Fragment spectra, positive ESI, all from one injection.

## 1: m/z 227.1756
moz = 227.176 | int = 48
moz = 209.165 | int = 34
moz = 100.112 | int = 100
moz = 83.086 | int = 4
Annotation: Ion formula C12H23N2O2+; adduct and structure open. (p = 1.00). It comes off at 3.4 min.
Peak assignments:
- 100.112 C6H14N+
- 209.165 C12H21N2O+
- 227.176 precursor

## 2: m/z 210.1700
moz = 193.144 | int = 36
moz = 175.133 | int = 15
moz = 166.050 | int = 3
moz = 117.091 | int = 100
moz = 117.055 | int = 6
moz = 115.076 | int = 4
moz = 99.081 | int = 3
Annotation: Ion C9H24NO4+, likely [M+NH4]+ of C9H20O4; structure open. (p = 0.98). It comes off at 3.5 min.
Possible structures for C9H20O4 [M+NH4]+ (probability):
- 0.12 1-[2-(2-hydroxypropoxy)propoxy]propan-2-ol, CC(O)COCC(C)OCC(C)O
- 0.08 3-[3-(3-hydroxypropoxy)propoxy]propan-1-ol, OCCCOCCCOCCCO
- 0.80 not listed
Peak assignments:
- 115.076 C6H11O2+
- 117.091 C6H13O2+
- 175.133 C9H19O3+
- 193.144 C9H21O4+

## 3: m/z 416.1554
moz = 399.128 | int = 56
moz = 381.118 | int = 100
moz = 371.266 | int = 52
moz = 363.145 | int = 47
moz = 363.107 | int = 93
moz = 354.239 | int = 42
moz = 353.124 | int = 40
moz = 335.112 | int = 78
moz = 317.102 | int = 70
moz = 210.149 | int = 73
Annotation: Ion formula C18H26NO10+; adduct and structure open. (p = 1.00). It comes off at 3.5 min.
Peak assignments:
- 210.149 C12H20NO2+
- 317.102 C17H17O6+
- 335.112 C17H19O7+
- 353.124 C17H21O8+
- 363.107 C18H19O8+
- 381.118 C18H21O9+

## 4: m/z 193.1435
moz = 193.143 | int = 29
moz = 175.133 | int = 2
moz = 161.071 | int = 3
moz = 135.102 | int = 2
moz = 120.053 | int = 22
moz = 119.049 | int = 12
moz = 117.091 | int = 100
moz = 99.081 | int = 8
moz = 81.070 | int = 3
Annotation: Ion C9H21O4+, likely [M+H]+ of C9H20O4; structure open. (p = 0.97). It comes off at 3.5 min.
Possible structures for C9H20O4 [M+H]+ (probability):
- 0.06 3-[3-(3-hydroxypropoxy)propoxy]propan-1-ol, OCCCOCCCOCCCO
- 0.06 1-[2-(2-hydroxypropoxy)propoxy]propan-2-ol, CC(O)COCC(C)OCC(C)O
- 0.04 2-[2-(2-hydroxypropoxy)propoxy]propan-1-ol, CC(O)COC(C)COC(C)CO
- 0.04 2-[1-(2-hydroxypropoxy)propan-2-yloxy]propan-1-ol, CC(O)COCC(C)OC(C)CO
- 0.80 not listed
Peak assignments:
- 99.081 C6H11O+
- 117.091 C6H13O2+
- 193.143 precursor

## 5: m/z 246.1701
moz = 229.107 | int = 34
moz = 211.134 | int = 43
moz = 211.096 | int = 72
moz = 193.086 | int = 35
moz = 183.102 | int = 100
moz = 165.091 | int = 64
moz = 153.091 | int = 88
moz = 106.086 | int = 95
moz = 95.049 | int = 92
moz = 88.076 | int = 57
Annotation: Ion formula C12H24NO4+; adduct and structure open. (p = 1.00). It comes off at 3.4 min.
Peak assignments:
- 95.049 C6H7O+
- 153.091 C9H13O2+
- 165.091 C10H13O2+
- 183.102 C10H15O3+
- 211.134 C12H19O3+

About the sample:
Source given for the study: environmental samples
MS platform: Q Exactive
Material: reef water dissolved organic matter
Setting: coral reef
Data set: Moorea2021 Diel PearlJam Recharge
Keywords: Coral reefs, DOM
Repository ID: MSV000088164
